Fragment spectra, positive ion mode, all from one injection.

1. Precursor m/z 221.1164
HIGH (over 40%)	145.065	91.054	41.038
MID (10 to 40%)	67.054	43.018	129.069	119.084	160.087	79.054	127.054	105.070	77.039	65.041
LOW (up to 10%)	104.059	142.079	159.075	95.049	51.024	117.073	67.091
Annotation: Likely formula C13H16O3 ([M+H]+, ion C13H17O3+). (p = 0.96). Retention time: 300 s.
Assigned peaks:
- 145.065 C10H9O+ (loss of C3H8O2)
- 129.069 C10H9+ (loss of C3H8O3)
- 127.054 C10H7+ (loss of C3H10O3)
- 105.070 C8H9+
- 95.049 C6H7O+
- 91.054 C7H7+
- 79.054 C6H7+
- 77.039 C6H5+
- 67.054 C5H7+
- 51.024 C4H3+
- 43.018 C2H3O+
- 41.038 C3H5+

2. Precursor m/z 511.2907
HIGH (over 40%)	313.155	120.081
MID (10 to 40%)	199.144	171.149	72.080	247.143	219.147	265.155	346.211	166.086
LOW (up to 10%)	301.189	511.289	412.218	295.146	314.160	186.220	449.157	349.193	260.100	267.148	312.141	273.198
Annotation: Likely formula C28H38N4O5 ([M+H]+, ion C28H39N4O5+). Likely class: Polypeptides. (p = 1.00). Retention time: 299 s.
Possible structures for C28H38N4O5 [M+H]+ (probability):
- 0.20 CC(C)C(N)C(=O)NC(C(=O)NC(Cc1ccccc1)C(=O)NC(Cc1ccccc1)C(=O)O)C(C)C (in silico)
- 0.03 Bilaid A, CC(C)C(NC(=O)C(N)Cc1ccccc1)C(=O)NC(C(=O)NC(Cc1ccccc1)C(=O)O)C(C)C
- 0.77 not listed
Assigned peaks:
- 511.289 precursor
- 313.155 C18H21N2O3+
- 265.155 C14H21N2O3+
- 247.143 C14H19N2O2+
- 199.144 C10H19N2O2+
- 171.149 C9H19N2O+
- 166.086 C9H12NO2+
- 120.081 C8H10N+
- 72.080 C4H10N+

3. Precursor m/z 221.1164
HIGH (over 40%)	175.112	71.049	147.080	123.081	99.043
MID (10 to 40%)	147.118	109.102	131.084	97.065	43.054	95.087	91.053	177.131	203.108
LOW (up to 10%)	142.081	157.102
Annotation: Likely formula C13H16O3 ([M+H]+, ion C13H17O3+). (p = 0.95). Retention time: 300 s.
Possible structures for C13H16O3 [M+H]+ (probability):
- 0.09 4-(2,5-dimethylphenoxy)-2-methylbut-2-enoic acid, CC(=CCOc1cc(C)ccc1C)C(=O)O
- 0.05 4-(2,3-dimethylphenoxy)-2-methylbut-2-enoic acid, CC(=CCOc1cccc(C)c1C)C(=O)O
- 0.05 4-(3,5-dimethylphenoxy)-2-methylbut-2-enoic acid, CC(=CCOc1cc(C)cc(C)c1)C(=O)O
- 0.05 4-(2,6-dimethylphenoxy)-2-methylbut-2-enoic acid, CC(=CCOc1c(C)cccc1C)C(=O)O
- 0.76 not listed
Assigned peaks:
- 203.108 C13H15O2+ (loss of H2O)
- 175.112 C12H15O+ (loss of CH2O2)
- 157.102 C12H13+ (loss of CH2O2 + H2O)
- 147.080 C10H11O+ (loss of C3H6O2)
- 123.081 C8H11O+ (loss of C5H6O2)
- 109.102 C8H13+
- 99.043 C5H7O2+
- 97.065 C6H9O+
- 91.053 C7H7+
- 71.049 C4H7O+
- 43.054 C3H7+

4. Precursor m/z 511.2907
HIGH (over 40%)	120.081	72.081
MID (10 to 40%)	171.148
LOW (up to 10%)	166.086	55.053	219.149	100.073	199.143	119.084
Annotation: Ion formula C28H39N4O5+; adduct and structure open. Likely class: Polypeptides. (p = 1.00). Retention time: 299 s.
Assigned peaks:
- 219.149 C13H19N2O+
- 171.148 C9H19N2O+
- 166.086 C9H12NO2+
- 120.081 C8H10N+
- 72.081 C4H10N+

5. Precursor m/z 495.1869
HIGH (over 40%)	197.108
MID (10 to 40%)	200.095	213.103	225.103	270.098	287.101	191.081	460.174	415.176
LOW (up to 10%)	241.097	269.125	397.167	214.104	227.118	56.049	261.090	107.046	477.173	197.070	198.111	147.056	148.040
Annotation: Likely formula C25H26N4O7 ([M+H]+, ion C25H27N4O7+). Likely class: Carboxylic acids and derivatives. (p = 0.94). Retention time: 299 s.
Possible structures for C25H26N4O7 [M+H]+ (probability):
- 0.19 CC(O)c1nc2ccccc2c(=O)n1C(CC1(O)c2ccccc2N2C(=O)C(C)(C)N(O)C21)C(=O)O (in silico)
- 0.81 not listed
Assigned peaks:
- 460.174 C25H24N4O5+•
- 287.101 C15H15N2O4+
- 270.098 C12H16NO6+
- 269.125 C11H17N4O4+
- 241.097 C14H13N2O2+
- 227.118 C14H15N2O+
- 225.103 C14H13N2O+
- 213.103 C13H13N2O+
- 200.095 C12H12N2O+•
- 197.108 C13H13N2+
- 191.081 C10H11N2O2+

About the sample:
Sample origin: Penicillium atrosanguineum
Mass spectrometer: 6545 Q-TOF LC/MS
Preparation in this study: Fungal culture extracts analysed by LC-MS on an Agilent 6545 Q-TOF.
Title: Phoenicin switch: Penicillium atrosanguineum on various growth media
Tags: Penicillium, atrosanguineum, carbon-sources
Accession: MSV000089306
